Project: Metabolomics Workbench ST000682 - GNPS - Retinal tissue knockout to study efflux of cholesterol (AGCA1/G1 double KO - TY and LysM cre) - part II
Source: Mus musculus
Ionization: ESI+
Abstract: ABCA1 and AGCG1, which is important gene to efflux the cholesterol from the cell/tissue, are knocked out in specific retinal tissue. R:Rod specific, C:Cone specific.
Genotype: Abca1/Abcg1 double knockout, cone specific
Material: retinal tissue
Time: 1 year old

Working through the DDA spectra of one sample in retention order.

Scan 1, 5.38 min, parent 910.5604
• 447.3474 → 4 (C28H47O4+)
• 625.5209 → 15 (C41H69O4+)
• 725.5491 → 100
• 800.5245 → 4 (C46H75NO8P+)
• 885.5507 → 3
• 902.5810 → 3
• 910.5589 → 97 (precursor)
Call: Fragments are those of a phosphatidylserine. Mass fits PS 46:11, C52H80NO10P, as [M+H]+.

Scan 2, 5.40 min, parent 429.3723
• 57.0717 → 1
• 137.0960 → 1
• 149.0229 → 25
• 149.0947 → 3
• 159.1166 → 1
• 163.1117 → 6 (C11H15O+)
• 165.0907 → 28 (C10H13O2+)
• 175.1103 → 2
• 177.0911 → 3 (C11H13O2+)
• 187.1105 → 1
• 191.1054 → 3 (C12H15O2+)
• 201.1282 → 2 (C14H17O+)
• 205.0846 → 2
• 205.1209 → 4 (C13H17O2+)
• 215.1393 → 1
• 219.1369 → 3 (C14H19O2+)
• 233.1539 → 2 (C15H21O2+)
• 247.1710 → 1
• 261.1873 → 1
• 275.2009 → 1
• 289.2153 → 1 (C19H29O2+)
• 303.2290 → 1
• 313.1482 → 1
• 317.2457 → 1
• 401.3360 → 1
• 401.3528 → 1
• 411.3604 → 2 (C29H47O+)
• 429.3736 → 100 (precursor)
Call: Composition C29H49O2+; not identified further. Confidence 0.98.

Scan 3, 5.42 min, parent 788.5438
• 184.0735 → 7 (C5H15NO4P+)
• 313.2746 → 7 (C19H37O3+)
• 599.5038 → 100 (C39H67O4+)
• 647.4938 → 2
• 689.5620 → 15 (C42H75NO6+•)
• 728.5248 → 28 (C40H75NO8P+)
• 771.5201 → 14 (C42H76O10P+)
• 788.5460 → 23 (precursor)
Call: Composition C42H79NO10P+; not identified further. Class: Glycerophospholipids. Confidence 0.93.

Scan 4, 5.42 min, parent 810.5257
• 184.0729 → 11
• 339.2898 → 7 (C21H39O3+)
• 599.5042 → 17 (C39H67O4+)
• 625.5188 → 89
• 669.4886 → 8
• 728.5240 → 2
• 771.5261 → 2
• 788.5443 → 4
• 804.5557 → 78
• 810.5280 → 100 (precursor)
Call: Level 3: PS 38:5 | C44H76NO10P | [M+H]+.

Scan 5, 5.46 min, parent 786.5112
• 184.0717 → 3
• 385.2718 → 3
• 575.5017 → 12 (C37H67O4+)
• 601.5168 → 19 (C39H69O4+)
• 645.4858 → 78
• 721.5922 → 2
• 730.5381 → 16
• 754.5391 → 37
• 764.5376 → 3
• 786.5070 → 100 (precursor)
Call: [M+H]+ of PE 40:9, C45H72NO8P (rule-based lipid annotation). Sum composition; the individual chains are not resolved.

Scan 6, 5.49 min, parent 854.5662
• 184.0729 → 22 (C5H15NO4P+)
• 299.0595 → 1
• 310.2738 → 2 (C19H36NO2+)
• 355.0684 → 2
• 359.0277 → 1
• 371.0991 → 3
• 385.2735 → 13
• 391.2842 → 2 (C24H39O4+)
• 429.0851 → 1
• 445.1252 → 2
• 447.3451 → 1
• 503.1098 → 1
• 603.5259 → 3
• 607.5022 → 1
• 651.5267 → 2
• 669.5482 → 1
• 692.5273 → 8
• 734.5754 → 1
• 741.1967 → 2
• 774.5474 → 1
• 776.2313 → 11
• 776.5336 → 3
• 792.5151 → 29
• 854.5698 → 100 (precursor)
Call: PC 42:10, C50H80NO8P, [M+H]+; phosphatidylcholine by its class-specific fragments.

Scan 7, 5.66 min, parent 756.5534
• 184.0738 → 26 (C5H15NO4P+)
• 700.5864 → 1
• 717.5865 → 2
• 718.5950 → 9
• 730.5400 → 22 (C40H77NO8P+)
• 754.1426 → 1
• 756.5543 → 100 (precursor)
Call: Fragments are those of a phosphatidylcholine. Mass fits PC 34:3, C42H78NO8P, as [M+H]+.

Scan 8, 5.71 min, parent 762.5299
• 184.0729 → 44
• 185.0763 → 3
• 577.5193 → 90 (C37H69O4+)
• 621.4879 → 92
• 703.5716 → 20
• 704.5785 → 100
Call: Lipid: PS 34:1 (C40H76NO10P, [M+H]+). Sum composition; the individual chains are not resolved.

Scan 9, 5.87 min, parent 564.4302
• 120.9959 → 85 (C3H5O3S+)
• 137.0575 → 5
• 139.0746 → 13 (C8H11O2+)
• 139.1241 → 6
• 165.0866 → 10
• 169.1930 → 5
• 187.0732 → 8
• 193.0159 → 42 (C6H9O5S+)
• 193.0838 → 4
• 203.1240 → 17
• 204.1285 → 6
• 211.0264 → 15 (C6H11O6S+)
• 289.1840 → 46 (C15H29O3S+)
• 307.2952 → 8
• 315.2551 → 5
• 361.2014 → 10
• 361.2125 → 10
• 379.2172 → 30 (C18H35O6S+)
• 417.3734 → 4
• 427.2896 → 6
• 427.3495 → 4
• 428.3788 → 20
• 445.2957 → 11
• 445.3713 → 91 (C26H53O3S+)
• 547.3943 → 69
• 547.4228 → 22
• 547.4507 → 5
• 564.4274 → 100 (precursor)
Call: Composition C30H62NO6S+; not identified further. Confidence 0.99.

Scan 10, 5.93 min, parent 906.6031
• 125.0003 → 1 (C2H6O4P+)
• 184.0736 → 24 (C5H15NO4P+)
• 184.9618 → 1
• 550.3284 → 1
• 596.3720 → 1
• 627.5381 → 2
• 629.5419 → 1
• 856.5923 → 1
• 887.5677 → 1
• 903.7133 → 5
• 904.5894 → 1
• 906.6011 → 100 (precursor)
Call: [M+H]+ of PC 46:12, C54H84NO8P (rule-based lipid annotation).

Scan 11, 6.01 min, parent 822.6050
• 124.9996 → 5 (C2H6O4P+)
• 184.0732 → 92 (C5H15NO4P+)
• 478.3302 → 3
• 496.3405 → 5 (C24H51NO7P+)
• 550.3300 → 3
• 623.5067 → 3
• 806.5712 → 100 (C46H81NO8P+)
• 822.5998 → 55 (precursor)
Call: Composition C47H85NO8P+; not identified further. Confidence 0.90.

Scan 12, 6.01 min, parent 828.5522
• 146.9812 → 1
• 184.0732 → 1
• 623.5029 → 2
• 645.4860 → 17
• 769.4792 → 20 (C43H71NaO8P+)
• 806.5691 → 3
• 822.6011 → 5
• 825.9103 → 1
• 828.5511 → 100 (precursor)
Call: C46H80NNaO8P+; most likely C46H80NO8P as [M+Na]+. No structure assigned. Class: Glycerophospholipids. Confidence 0.90.

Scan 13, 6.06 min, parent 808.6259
• 124.9995 → 4 (C2H6O4P+)
• 184.0727 → 100 (C5H15NO4P+)
• 185.0751 → 40
• 186.0769 → 20
• 806.0020 → 12
Call: Level 4: C47H87NO7P+.

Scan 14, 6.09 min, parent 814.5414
• 184.0737 → 7 (C5H15NO4P+)
• 627.5344 → 3 (C41H71O4+)
• 628.5386 → 5
• 629.5466 → 48 (C41H73O4+)
• 673.5197 → 67 (C45H69O4+)
• 758.5724 → 23
• 814.5447 → 100 (precursor)
Call: The ion is best explained as C47H77NO8P+.

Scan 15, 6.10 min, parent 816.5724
• 184.0734 → 18 (C5H15NO4P+)
• 341.3076 → 4
• 627.5359 → 48 (C41H71O4+)
• 628.5357 → 3
• 629.5477 → 41 (C41H73O4+)
• 630.5534 → 5
• 631.5560 → 25
• 673.5204 → 50
• 674.5235 → 4
• 675.5259 → 36
• 733.5650 → 2
• 758.5709 → 100 (C42H81NO8P+)
• 782.5691 → 5
• 783.5765 → 4
• 799.5530 → 6 (C44H80O10P+)
• 814.5459 → 50
• 816.5620 → 97
Call: The ion is best explained as C44H83NO10P+.

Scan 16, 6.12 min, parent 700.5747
• 119.0861 → 7 (C9H11+)
• 120.0899 → 3
• 252.2671 → 5 (C17H34N+)
• 264.2685 → 53 (C18H34N+)
• 282.2780 → 5 (C18H36NO+)
• 502.4937 → 13
• 520.5073 → 43 (C34H66NO2+)
• 538.5190 → 7 (C34H68NO3+)
• 682.5604 → 100 (C40H76NO7+)
• 683.4737 → 12
• 683.5060 → 3
• 700.5736 → 47 (precursor)
Call: hexosylceramide; HexCer 18:1;O2/16:0; C40H77NO8; [M+H]+.

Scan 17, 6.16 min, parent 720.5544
• 125.0005 → 1
• 184.0736 → 41 (C5H15NO4P+)
• 185.0759 → 1
• 549.4911 → 5
• 690.5430 → 12 (C38H77NO7P+)
• 718.2548 → 2
• 720.5549 → 100 (precursor)
Call: Fragments are those of a phosphatidylcholine. Mass fits PC 31:0, C39H78NO8P, as [M+H]+.

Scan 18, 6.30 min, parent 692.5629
• 184.0730 → 37 (C5H15NO4P+)
• 250.2536 → 5 (C17H32N+)
• 262.2535 → 56 (C18H32N+)
• 280.2626 → 8 (C18H34NO+)
• 413.2658 → 1
• 414.2714 → 2
• 488.4771 → 2
• 500.4853 → 6
• 518.4934 → 62
• 536.5046 → 9 (C34H66NO3+)
• 577.5192 → 7 (C37H69O4+)
• 692.5602 → 100 (precursor)
Call: ether phosphatidylcholine; PC O-30:0; C38H78NO7P; [M+H]+.

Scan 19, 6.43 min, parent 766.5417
• 184.0730 → 22 (C5H15NO4P+)
• 339.2897 → 15 (C21H39O3+)
• 625.5179 → 100 (C41H69O4+)
• 753.5869 → 4
• 764.1098 → 2
Call: Composition C43H77NO8P+; not identified further. Class: Glycerophospholipids. Confidence 1.00.

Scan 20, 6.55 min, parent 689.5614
• 264.2710 → 13
• 308.2939 → 5 (C20H38NO+)
• 530.5278 → 32 (C36H68NO+)
• 548.5402 → 100 (C36H70NO2+)
• 628.5102 → 2
• 671.5430 → 9
• 671.5720 → 5
• 689.5629 → 67 (precursor)
Call: C38H78N2O6P+; most likely C38H77N2O6P as [M+H]+. No structure assigned. Class: Organic phosphoric acids and derivatives. Confidence 0.98.
